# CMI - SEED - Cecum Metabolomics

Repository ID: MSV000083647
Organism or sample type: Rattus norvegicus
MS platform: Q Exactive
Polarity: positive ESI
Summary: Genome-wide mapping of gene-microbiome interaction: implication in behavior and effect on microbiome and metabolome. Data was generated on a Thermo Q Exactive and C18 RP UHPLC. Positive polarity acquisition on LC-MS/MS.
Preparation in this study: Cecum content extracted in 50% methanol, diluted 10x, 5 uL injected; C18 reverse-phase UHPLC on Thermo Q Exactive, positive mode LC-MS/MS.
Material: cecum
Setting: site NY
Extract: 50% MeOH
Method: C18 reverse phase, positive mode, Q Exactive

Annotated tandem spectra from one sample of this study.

{"title": "F1", "pepmass": 247.1277, "precursorCharge": "1+", "retentionTimeS": 28, "mz_values": [72.0809, 200.1277, 118.0861, 84.0444, 228.1225, 86.0963, 184.0966, 182.1176, 201.1317, 131.0581, 130.0503, 230.1031, 87.0317, 218.1401, 70.0655, 190.0706, 88.0393], "intensity_values": [100, 79, 76, 44, 36, 34, 21, 20, 17, 16, 15, 14, 13, 6, 5, 5, 4], "assignment": ["C4H10N+", "", "C5H12NO2+", "C4H6NO+", "", "C5H12N+", "C9H14NO3+ (loss of CH5NO2)", "", "", "", "C5H8NO3+", "C10H16NO5+ (loss of NH3)", "", "", "C4H8N+", "C7H12NO5+ (loss of C3H7N)", "C3H6NO2+"]}
Assignment: Ion C10H19N2O5+, likely [M+H]+ of C10H18N2O5; structure open.
Chance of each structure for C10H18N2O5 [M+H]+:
- gamma-glutamylvaline, CC(C)C(NC(=O)CCC(N)C(=O)O)C(=O)O, p=0.44
- 2-amino-5-[[(1S)-1-carboxybutyl]amino]-5-oxopentanoic acid, CCCC(NC(=O)CCC(N)C(=O)O)C(=O)O, p=0.09
- H-glu-val-oh, CC(C)C(NC(=O)C(N)CCC(=O)O)C(=O)O, p=0.03
- other, p=0.44

{"title": "F2", "pepmass": 430.2560, "precursorCharge": "1+", "retentionTimeS": 204, "mz_values": [389.2296, 371.2191, 390.2336], "intensity_values": [100, 15, 14], "assignment": ["C21H34NaO5+ (loss of C2H3N)", "C21H32NaO4+ (loss of C2H5NO)", ""]}
Assignment: Ion formula C23H37NNaO5+; adduct and structure open. This ion alone may not settle the call.

{"title": "F3", "pepmass": 267.1588, "precursorCharge": "1+", "retentionTimeS": 266, "mz_values": [123.0440, 249.1488, 149.0597, 163.0756, 133.1013, 121.1020, 124.0483, 151.1119, 249.1835, 93.0699, 193.8546, 107.0862], "intensity_values": [100, 41, 20, 15, 7, 6, 5, 5, 5, 5, 4, 4], "assignment": ["C7H7O2+", "C15H21O3+ (loss of H2O)", "C9H9O2+", "C10H11O2+", "C10H13+", "C9H13+", "", "C10H15O+", "", "C7H9+", "", "C8H11+"]}
Assignment: Ion formula C15H23O4+; adduct and structure open.

{"title": "F4", "pepmass": 423.3209, "precursorCharge": "1+", "retentionTimeS": 290, "mz_values": [423.3194, 114.0914, 405.3103, 131.1178, 257.1899, 157.0977, 81.0700, 115.0866, 159.1167, 229.1936, 109.1007, 387.3031, 119.0861, 133.1009, 149.1314, 67.0546, 121.1017, 95.0853, 91.0540, 191.1983, 93.0125], "intensity_values": [100, 59, 53, 31, 30, 23, 22, 21, 10, 9, 9, 9, 8, 7, 6, 6, 5, 5, 5, 5, 5], "assignment": ["C24H43N2O4+ (precursor)", "C6H12NO+", "C24H41N2O3+ (loss of H2O)", "C6H15N2O+", "", "C7H13N2O2+", "C6H9+", "C5H11N2O+", "C12H15+", "", "C8H13+", "", "C9H11+", "C10H13+", "C11H17+", "C5H7+", "C9H13+", "C7H11+", "C7H7+", "", ""]}
Assignment: Ion C24H43N2O4+, likely [M+H]+ of C24H42N2O4; structure open.

{"title": "F5", "pepmass": 240.2319, "precursorCharge": "1+", "retentionTimeS": 296, "mz_values": [240.2321, 183.1746, 95.0854, 57.0702, 152.1107, 216.9700, 181.0470], "intensity_values": [100, 10, 4, 2, 2, 2, 2], "assignment": ["C15H30NO+ (precursor)", "C12H23O+ (loss of C3H7N)", "C7H11+", "C4H9+", "", "", ""]}
Assignment: Ion formula C15H30NO+; adduct and structure open.

{"title": "F6", "pepmass": 459.2826, "precursorCharge": "1+", "retentionTimeS": 303, "mz_values": [459.2827, 400.2463, 169.0941, 149.0947, 189.1273, 135.8659, 53.8922], "intensity_values": [100, 7, 5, 4, 4, 4, 3], "assignment": ["C24H40N2NaO5+ (precursor)", "C22H35NNaO4+ (loss of C2H5NO)", "C6H14N2NaO2+", "", "C13H17O+", "", ""]}
Assignment: Ion formula C24H40N2NaO5+; adduct and structure open. This ion alone may not settle the call.
